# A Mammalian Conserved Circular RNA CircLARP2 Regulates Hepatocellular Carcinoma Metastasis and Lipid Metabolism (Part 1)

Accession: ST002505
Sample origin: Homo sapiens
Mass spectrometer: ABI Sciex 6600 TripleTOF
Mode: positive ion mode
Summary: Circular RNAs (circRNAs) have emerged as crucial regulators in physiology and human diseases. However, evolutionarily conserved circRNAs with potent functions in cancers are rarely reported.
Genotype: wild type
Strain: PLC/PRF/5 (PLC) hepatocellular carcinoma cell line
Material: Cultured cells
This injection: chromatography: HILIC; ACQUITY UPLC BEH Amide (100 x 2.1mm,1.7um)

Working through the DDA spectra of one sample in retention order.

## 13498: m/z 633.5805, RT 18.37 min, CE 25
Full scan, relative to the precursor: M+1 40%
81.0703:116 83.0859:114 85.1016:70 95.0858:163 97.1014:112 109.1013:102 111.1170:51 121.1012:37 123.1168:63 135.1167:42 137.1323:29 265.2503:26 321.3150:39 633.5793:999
Ion formula C41H77O4+; adduct and structure open. Class: Glycerolipids.
Peak assignments: 633.5793 = precursor; 321.3150 = C22H41O+; 137.1323 = C10H17+; 135.1167 = C10H15+; 123.1168 = C9H15+; 121.1012 = C9H13+; 111.1170 = C8H15+; 109.1013 = C8H13+; 97.1014 = C7H13+; 95.0858 = C7H11+; 85.1016 = C6H13+; 83.0859 = C6H11+; 81.0703 = C6H9+

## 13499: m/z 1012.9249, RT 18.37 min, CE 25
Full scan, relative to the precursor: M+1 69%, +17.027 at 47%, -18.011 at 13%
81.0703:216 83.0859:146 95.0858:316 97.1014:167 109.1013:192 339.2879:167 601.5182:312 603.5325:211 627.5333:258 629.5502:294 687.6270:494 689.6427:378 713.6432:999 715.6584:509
Level 3: TG 62:4 | C65H118O6 | [M+NH4]+.
Peak assignments: 715.6584 = C47H87O4+; 713.6432 = C47H85O4+; 689.6427 = C45H85O4+; 687.6270 = C45H83O4+; 629.5502 = C41H73O4+; 627.5333 = C41H71O4+; 601.5182 = C39H69O4+; 109.1013 = C8H13+; 97.1014 = C7H13+; 95.0858 = C7H11+; 83.0859 = C6H11+; 81.0703 = C6H9+

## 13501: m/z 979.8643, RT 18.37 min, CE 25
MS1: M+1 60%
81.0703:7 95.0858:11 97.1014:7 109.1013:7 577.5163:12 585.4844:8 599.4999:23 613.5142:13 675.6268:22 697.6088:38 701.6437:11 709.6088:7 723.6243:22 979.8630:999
Likely formula C62H116O6 ([M+Na]+, ion C62H116NaO6+). Class: Glycerolipids.
Peak assignments: 979.8630 = precursor; 723.6243 = C46H84NaO4+; 709.6088 = C45H82NaO4+; 697.6088 = C44H82NaO4+; 599.4999 = C37H68NaO4+; 585.4844 = C36H66NaO4+; 577.5163 = C35H70NaO4+; 109.1013 = C8H13+; 97.1014 = C7H13+; 95.0858 = C7H11+; 81.0703 = C6H9+

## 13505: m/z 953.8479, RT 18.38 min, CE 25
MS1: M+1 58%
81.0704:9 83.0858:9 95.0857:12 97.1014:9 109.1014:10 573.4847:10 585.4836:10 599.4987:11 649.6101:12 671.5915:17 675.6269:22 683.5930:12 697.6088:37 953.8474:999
Best ion formula, uncertain: C60H114NaO6+.
Peak assignments: 953.8474 = precursor; 697.6088 = C44H82NaO4+; 683.5930 = C43H80NaO4+; 649.6101 = C40H82NaO4+; 585.4836 = C36H66NaO4+; 573.4847 = C35H66NaO4+; 109.1014 = C8H13+; 97.1014 = C7H13+; 95.0857 = C7H11+; 83.0858 = C6H11+; 81.0704 = C6H9+

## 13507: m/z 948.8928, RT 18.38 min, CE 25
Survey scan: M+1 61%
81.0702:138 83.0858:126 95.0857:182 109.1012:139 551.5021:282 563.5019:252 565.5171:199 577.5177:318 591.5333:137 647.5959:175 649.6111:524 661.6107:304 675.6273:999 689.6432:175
triacylglycerol; TG 57:1; C60H114O6; [M+NH4]+.
Peak assignments: 689.6432 = C45H85O4+; 675.6273 = C44H83O4+; 649.6111 = C42H81O4+; 647.5959 = C42H79O4+; 591.5333 = C38H71O4+; 577.5177 = C37H69O4+; 563.5019 = C36H67O4+; 551.5021 = C35H67O4+; 109.1012 = C8H13+; 95.0857 = C7H11+; 83.0858 = C6H11+; 81.0702 = C6H9+

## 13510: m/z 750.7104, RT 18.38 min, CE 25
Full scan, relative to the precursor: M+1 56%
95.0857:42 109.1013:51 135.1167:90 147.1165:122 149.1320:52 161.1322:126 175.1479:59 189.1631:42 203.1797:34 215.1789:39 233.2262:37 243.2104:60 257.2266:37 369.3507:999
Level 3: CE 24:2 | C51H88O2 | [M+NH4]+.
Peak assignments: 369.3507 = C27H45+; 243.2104 = C18H27+; 189.1631 = C14H21+; 175.1479 = C13H19+; 161.1322 = C12H17+; 149.1320 = C11H17+; 147.1165 = C11H15+; 135.1167 = C10H15+; 109.1013 = C8H13+; 95.0857 = C7H11+

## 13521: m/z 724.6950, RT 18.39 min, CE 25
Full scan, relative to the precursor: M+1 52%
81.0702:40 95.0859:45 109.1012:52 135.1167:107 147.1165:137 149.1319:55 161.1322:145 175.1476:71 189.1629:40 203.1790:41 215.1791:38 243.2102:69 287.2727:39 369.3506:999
CE 22:1, C49H86O2, [M+NH4]+; cholesteryl ester by its class-specific fragments. Double-bond position and branching are not determined.
Peak assignments: 369.3506 = C27H45+; 243.2102 = C18H27+; 203.1790 = C15H23+; 175.1476 = C13H19+; 161.1322 = C12H17+; 149.1319 = C11H17+; 147.1165 = C11H15+; 135.1167 = C10H15+; 109.1012 = C8H13+; 95.0859 = C7H11+; 81.0702 = C6H9+

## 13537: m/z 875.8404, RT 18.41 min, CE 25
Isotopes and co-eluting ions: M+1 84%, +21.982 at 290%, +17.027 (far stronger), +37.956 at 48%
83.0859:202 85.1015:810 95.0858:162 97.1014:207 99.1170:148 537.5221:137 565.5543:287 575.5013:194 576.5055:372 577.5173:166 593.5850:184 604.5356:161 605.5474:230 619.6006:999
Best ion formula, uncertain: C57H111O5+.
Peak assignments: 619.6006 = C41H79O3+; 565.5543 = C37H73O3+; 99.1170 = C7H15+; 97.1014 = C7H13+; 95.0858 = C7H11+; 85.1015 = C6H13+; 83.0859 = C6H11+

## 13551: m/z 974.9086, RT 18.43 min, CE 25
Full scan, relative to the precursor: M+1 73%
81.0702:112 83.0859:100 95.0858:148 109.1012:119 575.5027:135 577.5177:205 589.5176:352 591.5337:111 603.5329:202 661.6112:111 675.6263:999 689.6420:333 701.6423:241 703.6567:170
Lipid: TG 59:2 (C62H116O6, [M+NH4]+).
Peak assignments: 701.6423 = C46H85O4+; 661.6112 = C43H81O4+; 591.5337 = C38H71O4+; 589.5176 = C38H69O4+; 577.5177 = C37H69O4+; 575.5027 = C37H67O4+; 109.1012 = C8H13+; 95.0858 = C7H11+; 83.0859 = C6H11+; 81.0702 = C6H9+

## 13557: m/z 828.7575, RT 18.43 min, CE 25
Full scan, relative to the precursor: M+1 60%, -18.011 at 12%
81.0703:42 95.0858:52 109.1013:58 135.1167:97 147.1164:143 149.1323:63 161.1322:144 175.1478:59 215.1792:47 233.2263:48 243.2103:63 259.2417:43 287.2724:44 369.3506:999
Lipid CE 30:5 (C57H94O2, [M+NH4]+); chains and positions are not fixed.
Peak assignments: 369.3506 = C27H45+; 259.2417 = C19H31+; 243.2103 = C18H27+; 233.2263 = C17H29+; 215.1792 = C16H23+; 175.1478 = C13H19+; 161.1322 = C12H17+; 149.1323 = C11H17+; 147.1164 = C11H15+; 135.1167 = C10H15+; 109.1013 = C8H13+; 95.0858 = C7H11+; 81.0703 = C6H9+

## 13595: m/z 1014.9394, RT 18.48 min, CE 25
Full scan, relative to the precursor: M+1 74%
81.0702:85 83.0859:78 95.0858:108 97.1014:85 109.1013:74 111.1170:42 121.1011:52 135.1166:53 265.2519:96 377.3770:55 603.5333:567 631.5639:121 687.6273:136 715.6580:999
triacylglycerol; TG 62:3; C65H120O6; [M+NH4]+.
Peak assignments: 715.6580 = C47H87O4+; 687.6273 = C45H83O4+; 603.5333 = C39H71O4+; 377.3770 = C26H49O+; 265.2519 = C18H33O+; 135.1166 = C10H15+; 121.1011 = C9H13+; 111.1170 = C8H15+; 109.1013 = C8H13+; 97.1014 = C7H13+; 95.0858 = C7H11+; 83.0859 = C6H11+; 81.0702 = C6H9+

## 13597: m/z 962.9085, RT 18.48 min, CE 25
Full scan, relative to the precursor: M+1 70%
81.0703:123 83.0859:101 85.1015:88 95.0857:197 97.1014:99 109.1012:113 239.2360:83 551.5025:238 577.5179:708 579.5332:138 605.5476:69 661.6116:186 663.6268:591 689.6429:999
Lipid: TG 58:1 (C61H116O6, [M+NH4]+).
Peak assignments: 689.6429 = C45H85O4+; 663.6268 = C43H83O4+; 661.6116 = C43H81O4+; 579.5332 = C37H71O4+; 577.5179 = C37H69O4+; 551.5025 = C35H67O4+; 109.1012 = C8H13+; 97.1014 = C7H13+; 95.0857 = C7H11+; 85.1015 = C6H13+; 83.0859 = C6H11+; 81.0703 = C6H9+

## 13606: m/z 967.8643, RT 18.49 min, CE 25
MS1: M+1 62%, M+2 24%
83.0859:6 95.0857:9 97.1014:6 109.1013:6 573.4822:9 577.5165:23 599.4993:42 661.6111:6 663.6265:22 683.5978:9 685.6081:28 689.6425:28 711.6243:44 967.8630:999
Best ion formula, uncertain: C61H116NaO6+.
Peak assignments: 967.8630 = precursor; 711.6243 = C45H84NaO4+; 663.6265 = C41H84NaO4+; 599.4993 = C37H68NaO4+; 577.5165 = C35H70NaO4+; 109.1013 = C8H13+; 97.1014 = C7H13+; 95.0857 = C7H11+; 83.0859 = C6H11+

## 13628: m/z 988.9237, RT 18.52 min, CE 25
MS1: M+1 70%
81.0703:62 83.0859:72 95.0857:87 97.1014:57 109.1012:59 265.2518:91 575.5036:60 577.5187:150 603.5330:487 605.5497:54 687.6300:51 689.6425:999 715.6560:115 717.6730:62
triacylglycerol; TG 60:2; C63H118O6; [M+NH4]+.
Peak assignments: 689.6425 = C45H85O4+; 687.6300 = C45H83O4+; 605.5497 = C39H73O4+; 603.5330 = C39H71O4+; 577.5187 = C37H69O4+; 575.5036 = C37H67O4+; 265.2518 = C18H33O+; 109.1012 = C8H13+; 97.1014 = C7H13+; 95.0857 = C7H11+; 83.0859 = C6H11+; 81.0703 = C6H9+

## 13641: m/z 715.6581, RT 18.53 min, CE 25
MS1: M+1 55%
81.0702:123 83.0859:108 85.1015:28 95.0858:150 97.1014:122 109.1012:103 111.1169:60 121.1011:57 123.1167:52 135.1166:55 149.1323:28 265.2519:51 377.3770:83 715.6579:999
Ion formula C47H87O4+; adduct and structure open. Class: Glycerolipids. Co-elutes with 13595, which gives this ion as a fragment: possibly formed in the source.
Peak assignments: 715.6579 = precursor; 377.3770 = C26H49O+; 265.2519 = C18H33O+; 149.1323 = C11H17+; 135.1166 = C10H15+; 123.1167 = C9H15+; 121.1011 = C9H13+; 111.1169 = C8H15+; 109.1012 = C8H13+; 97.1014 = C7H13+; 95.0858 = C7H11+; 85.1015 = C6H13+; 83.0859 = C6H11+; 81.0702 = C6H9+

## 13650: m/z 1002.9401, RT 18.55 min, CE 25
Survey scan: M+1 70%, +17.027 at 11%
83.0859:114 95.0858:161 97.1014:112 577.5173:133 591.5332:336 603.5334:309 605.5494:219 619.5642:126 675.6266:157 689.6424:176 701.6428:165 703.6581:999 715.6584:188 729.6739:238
Lipid: TG 61:2 (C64H120O6, [M+NH4]+).
Peak assignments: 729.6739 = C48H89O4+; 715.6584 = C47H87O4+; 703.6581 = C46H87O4+; 701.6428 = C46H85O4+; 689.6424 = C45H85O4+; 675.6266 = C44H83O4+; 619.5642 = C40H75O4+; 605.5494 = C39H73O4+; 603.5334 = C39H71O4+; 591.5332 = C38H71O4+; 97.1014 = C7H13+; 95.0858 = C7H11+; 83.0859 = C6H11+

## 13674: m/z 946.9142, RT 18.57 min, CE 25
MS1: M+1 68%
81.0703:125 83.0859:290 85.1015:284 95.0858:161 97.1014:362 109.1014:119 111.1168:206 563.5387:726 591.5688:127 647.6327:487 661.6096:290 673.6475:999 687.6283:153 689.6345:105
Best ion formula, uncertain: C61H120NO5+.
Peak assignments: 673.6475 = C45H85O3+; 647.6327 = C43H83O3+; 563.5387 = C37H71O3+; 111.1168 = C8H15+; 109.1014 = C8H13+; 97.1014 = C7H13+; 95.0858 = C7H11+; 85.1015 = C6H13+; 83.0859 = C6H11+; 81.0703 = C6H9+

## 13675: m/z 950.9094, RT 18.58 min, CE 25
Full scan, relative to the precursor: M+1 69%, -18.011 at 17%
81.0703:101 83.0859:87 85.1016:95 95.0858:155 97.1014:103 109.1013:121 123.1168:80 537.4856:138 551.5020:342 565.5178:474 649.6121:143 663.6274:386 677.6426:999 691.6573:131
triacylglycerol; TG 57:0; C60H116O6; [M+NH4]+.
Peak assignments: 677.6426 = C44H85O4+; 663.6274 = C43H83O4+; 649.6121 = C42H81O4+; 565.5178 = C36H69O4+; 551.5020 = C35H67O4+; 123.1168 = C9H15+; 109.1013 = C8H13+; 97.1014 = C7H13+; 95.0858 = C7H11+; 85.1016 = C6H13+; 83.0859 = C6H11+; 81.0703 = C6H9+

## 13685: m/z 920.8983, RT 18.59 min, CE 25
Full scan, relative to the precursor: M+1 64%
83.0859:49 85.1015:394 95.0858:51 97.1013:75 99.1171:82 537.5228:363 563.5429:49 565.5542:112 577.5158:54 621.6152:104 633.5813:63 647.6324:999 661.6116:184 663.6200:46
Likely formula C59H114O5 ([M+NH4]+, ion C59H118NO5+). Class: Glycerolipids.
Peak assignments: 647.6324 = C43H83O3+; 565.5542 = C37H73O3+; 537.5228 = C35H69O3+; 99.1171 = C7H15+; 97.1013 = C7H13+; 95.0858 = C7H11+; 85.1015 = C6H13+; 83.0859 = C6H11+

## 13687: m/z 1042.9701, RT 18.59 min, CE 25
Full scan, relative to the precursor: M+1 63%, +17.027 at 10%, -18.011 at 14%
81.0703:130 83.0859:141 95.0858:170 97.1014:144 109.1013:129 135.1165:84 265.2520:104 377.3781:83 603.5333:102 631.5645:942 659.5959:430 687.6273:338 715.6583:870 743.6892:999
Best ion formula, uncertain: C67H128NO6+.
Peak assignments: 743.6892 = C49H91O4+; 715.6583 = C47H87O4+; 687.6273 = C45H83O4+; 659.5959 = C43H79O4+; 631.5645 = C41H75O4+; 603.5333 = C39H71O4+; 377.3781 = C26H49O+; 265.2520 = C18H33O+; 135.1165 = C10H15+; 109.1013 = C8H13+; 97.1014 = C7H13+; 95.0858 = C7H11+; 83.0859 = C6H11+; 81.0703 = C6H9+

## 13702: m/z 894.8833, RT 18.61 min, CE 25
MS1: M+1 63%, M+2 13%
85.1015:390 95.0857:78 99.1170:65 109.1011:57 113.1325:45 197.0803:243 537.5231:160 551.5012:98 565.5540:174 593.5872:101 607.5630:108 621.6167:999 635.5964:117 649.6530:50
Best ion formula, uncertain: C57H116NO5+.
Peak assignments: 621.6167 = C41H81O3+; 593.5872 = C39H77O3+; 565.5540 = C37H73O3+; 537.5231 = C35H69O3+; 113.1325 = C8H17+; 109.1011 = C8H13+; 99.1170 = C7H15+; 95.0857 = C7H11+; 85.1015 = C6H13+

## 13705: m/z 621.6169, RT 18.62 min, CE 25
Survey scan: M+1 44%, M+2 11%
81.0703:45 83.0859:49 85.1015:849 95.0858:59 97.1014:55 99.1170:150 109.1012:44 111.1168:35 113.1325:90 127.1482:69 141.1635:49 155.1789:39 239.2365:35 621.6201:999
Level 4: C41H81O3+. Co-elutes with 13702, which gives this ion as a fragment: possibly formed in the source.
Peak assignments: 621.6201 = precursor; 239.2365 = C16H31O+; 155.1789 = C11H23+; 141.1635 = C10H21+; 127.1482 = C9H19+; 113.1325 = C8H17+; 111.1168 = C8H15+; 109.1012 = C8H13+; 99.1170 = C7H15+; 97.1014 = C7H13+; 95.0858 = C7H11+; 85.1015 = C6H13+; 83.0859 = C6H11+; 81.0703 = C6H9+

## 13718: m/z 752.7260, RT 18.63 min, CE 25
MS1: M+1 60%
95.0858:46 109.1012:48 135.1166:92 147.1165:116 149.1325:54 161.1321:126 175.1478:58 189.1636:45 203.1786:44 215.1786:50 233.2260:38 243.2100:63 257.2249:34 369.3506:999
cholesteryl ester; CE 24:1; C51H90O2; [M+NH4]+.
Peak assignments: 369.3506 = C27H45+; 243.2100 = C18H27+; 215.1786 = C16H23+; 203.1786 = C15H23+; 189.1636 = C14H21+; 175.1478 = C13H19+; 161.1321 = C12H17+; 149.1325 = C11H17+; 147.1165 = C11H15+; 135.1166 = C10H15+; 109.1012 = C8H13+; 95.0858 = C7H11+

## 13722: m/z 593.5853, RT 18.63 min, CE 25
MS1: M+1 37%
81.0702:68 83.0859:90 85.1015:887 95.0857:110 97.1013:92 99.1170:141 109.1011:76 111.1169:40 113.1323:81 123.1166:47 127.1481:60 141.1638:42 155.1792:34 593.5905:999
Ion C39H77O3+; neutral C39H76O3, RDBE 2; structure open.
Peak assignments: 593.5905 = precursor; 141.1638 = C10H21+; 127.1481 = C9H19+; 123.1166 = C9H15+; 113.1323 = C8H17+; 111.1169 = C8H15+; 109.1011 = C8H13+; 99.1170 = C7H15+; 97.1013 = C7H13+; 95.0857 = C7H11+; 85.1015 = C6H13+; 83.0859 = C6H11+; 81.0702 = C6H9+

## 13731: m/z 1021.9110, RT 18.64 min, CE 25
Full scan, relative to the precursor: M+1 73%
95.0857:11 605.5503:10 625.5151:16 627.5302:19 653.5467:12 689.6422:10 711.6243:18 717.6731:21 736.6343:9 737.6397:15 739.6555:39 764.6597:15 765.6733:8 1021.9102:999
Likely formula C65H122O6 ([M+Na]+, ion C65H122NaO6+). Class: Glycerolipids.
Peak assignments: 1021.9102 = precursor; 765.6733 = C49H90NaO4+; 739.6555 = C47H88NaO4+; 737.6397 = C47H86NaO4+; 736.6343 = C47H85NaO4+•; 717.6731 = C45H90NaO4+; 711.6243 = C45H84NaO4+; 689.6422 = C43H86NaO4+; 653.5467 = C41H74NaO4+; 625.5151 = C39H70NaO4+; 605.5503 = C39H73O4+; 95.0857 = C7H11+

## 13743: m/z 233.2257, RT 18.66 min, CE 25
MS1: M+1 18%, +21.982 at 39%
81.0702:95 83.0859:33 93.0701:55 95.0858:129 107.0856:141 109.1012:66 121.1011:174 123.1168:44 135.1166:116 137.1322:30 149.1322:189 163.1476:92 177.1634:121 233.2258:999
Ion formula C17H29+; adduct and structure open.
Peak assignments: 233.2258 = precursor; 177.1634 = C13H21+ (loss of C4H8); 163.1476 = C12H19+ (loss of C5H10); 149.1322 = C11H17+ (loss of C6H12); 137.1322 = C10H17+ (loss of C7H12); 135.1166 = C10H15+ (loss of C7H14); 123.1168 = C9H15+; 121.1011 = C9H13+; 109.1012 = C8H13+; 107.0856 = C8H11+; 95.0858 = C7H11+; 93.0701 = C7H9+; 83.0859 = C6H11+; 81.0702 = C6H9+

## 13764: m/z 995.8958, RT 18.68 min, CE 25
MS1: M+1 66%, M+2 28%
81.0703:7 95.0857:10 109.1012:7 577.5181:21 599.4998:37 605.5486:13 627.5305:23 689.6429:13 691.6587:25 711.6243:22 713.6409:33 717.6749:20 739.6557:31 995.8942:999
Best ion formula, uncertain: C63H120NaO6+.
Peak assignments: 995.8942 = precursor; 739.6557 = C47H88NaO4+; 713.6409 = C45H86NaO4+; 711.6243 = C45H84NaO4+; 627.5305 = C39H72NaO4+; 599.4998 = C37H68NaO4+; 109.1012 = C8H13+; 95.0857 = C7H11+; 81.0703 = C6H9+

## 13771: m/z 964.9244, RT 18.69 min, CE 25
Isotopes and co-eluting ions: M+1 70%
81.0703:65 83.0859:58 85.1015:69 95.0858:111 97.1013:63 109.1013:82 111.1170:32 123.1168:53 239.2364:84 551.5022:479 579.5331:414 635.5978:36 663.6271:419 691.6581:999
Level 3: TG 58:0 | C61H118O6 | [M+NH4]+.
Peak assignments: 691.6581 = C45H87O4+; 663.6271 = C43H83O4+; 579.5331 = C37H71O4+; 551.5022 = C35H67O4+; 239.2364 = C16H31O+; 123.1168 = C9H15+; 109.1013 = C8H13+; 97.1013 = C7H13+; 95.0858 = C7H11+; 85.1015 = C6H13+; 83.0859 = C6H11+; 81.0703 = C6H9+

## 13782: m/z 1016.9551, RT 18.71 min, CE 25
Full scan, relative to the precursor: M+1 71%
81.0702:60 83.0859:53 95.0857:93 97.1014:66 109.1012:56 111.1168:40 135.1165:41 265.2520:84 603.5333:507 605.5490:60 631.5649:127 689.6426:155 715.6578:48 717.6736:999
Lipid: TG 62:2 (C65H122O6, [M+NH4]+).
Peak assignments: 717.6736 = C47H89O4+; 715.6578 = C47H87O4+; 689.6426 = C45H85O4+; 631.5649 = C41H75O4+; 605.5490 = C39H73O4+; 603.5333 = C39H71O4+; 265.2520 = C18H33O+; 135.1165 = C10H15+; 109.1012 = C8H13+; 97.1014 = C7H13+; 95.0857 = C7H11+; 83.0859 = C6H11+; 81.0702 = C6H9+

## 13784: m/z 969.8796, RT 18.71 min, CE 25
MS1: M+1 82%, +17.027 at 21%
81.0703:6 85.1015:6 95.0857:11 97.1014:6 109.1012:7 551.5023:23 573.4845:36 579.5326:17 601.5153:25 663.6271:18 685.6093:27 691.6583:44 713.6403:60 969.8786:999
Best ion formula, uncertain: C61H118NaO6+.
Peak assignments: 969.8786 = precursor; 713.6403 = C45H86NaO4+; 685.6093 = C43H82NaO4+; 601.5153 = C37H70NaO4+; 579.5326 = C35H72NaO4+; 573.4845 = C35H66NaO4+; 109.1012 = C8H13+; 97.1014 = C7H13+; 95.0857 = C7H11+; 85.1015 = C6H13+; 81.0703 = C6H9+

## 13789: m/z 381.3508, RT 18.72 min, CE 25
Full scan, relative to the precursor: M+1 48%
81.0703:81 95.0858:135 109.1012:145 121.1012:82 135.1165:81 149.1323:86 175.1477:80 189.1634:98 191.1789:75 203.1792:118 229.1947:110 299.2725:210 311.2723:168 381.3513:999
Ion formula C28H45+; adduct and structure open. Class: Steroids and steroid derivatives.
Peak assignments: 381.3513 = precursor; 299.2725 = C22H35+ (loss of C6H10); 229.1947 = C17H25+; 203.1792 = C15H23+; 191.1789 = C14H23+; 189.1634 = C14H21+; 175.1477 = C13H19+; 149.1323 = C11H17+; 135.1165 = C10H15+; 121.1012 = C9H13+; 109.1012 = C8H13+; 95.0858 = C7H11+; 81.0703 = C6H9+

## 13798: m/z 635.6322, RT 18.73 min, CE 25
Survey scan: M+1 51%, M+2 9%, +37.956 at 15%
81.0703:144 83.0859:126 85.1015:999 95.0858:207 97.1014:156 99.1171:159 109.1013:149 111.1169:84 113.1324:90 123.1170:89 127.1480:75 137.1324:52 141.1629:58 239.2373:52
Level 4: C42H82O3 | [M+H]+.
Peak assignments: 239.2373 = C16H31O+; 141.1629 = C10H21+; 137.1324 = C10H17+; 127.1480 = C9H19+; 123.1170 = C9H15+; 113.1324 = C8H17+; 111.1169 = C8H15+; 109.1013 = C8H13+; 99.1171 = C7H15+; 97.1014 = C7H13+; 95.0858 = C7H11+; 85.1015 = C6H13+; 83.0859 = C6H11+; 81.0703 = C6H9+

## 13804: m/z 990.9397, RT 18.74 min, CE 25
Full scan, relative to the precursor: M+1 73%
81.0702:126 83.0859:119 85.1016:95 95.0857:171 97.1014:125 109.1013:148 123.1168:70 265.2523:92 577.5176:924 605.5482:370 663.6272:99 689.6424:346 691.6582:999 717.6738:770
[M+NH4]+ of TG 60:1, C63H120O6 (rule-based lipid annotation).
Peak assignments: 717.6738 = C47H89O4+; 691.6582 = C45H87O4+; 689.6424 = C45H85O4+; 663.6272 = C43H83O4+; 577.5176 = C37H69O4+; 265.2523 = C18H33O+; 123.1168 = C9H15+; 109.1013 = C8H13+; 97.1014 = C7H13+; 95.0857 = C7H11+; 85.1016 = C6H13+; 83.0859 = C6H11+; 81.0702 = C6H9+
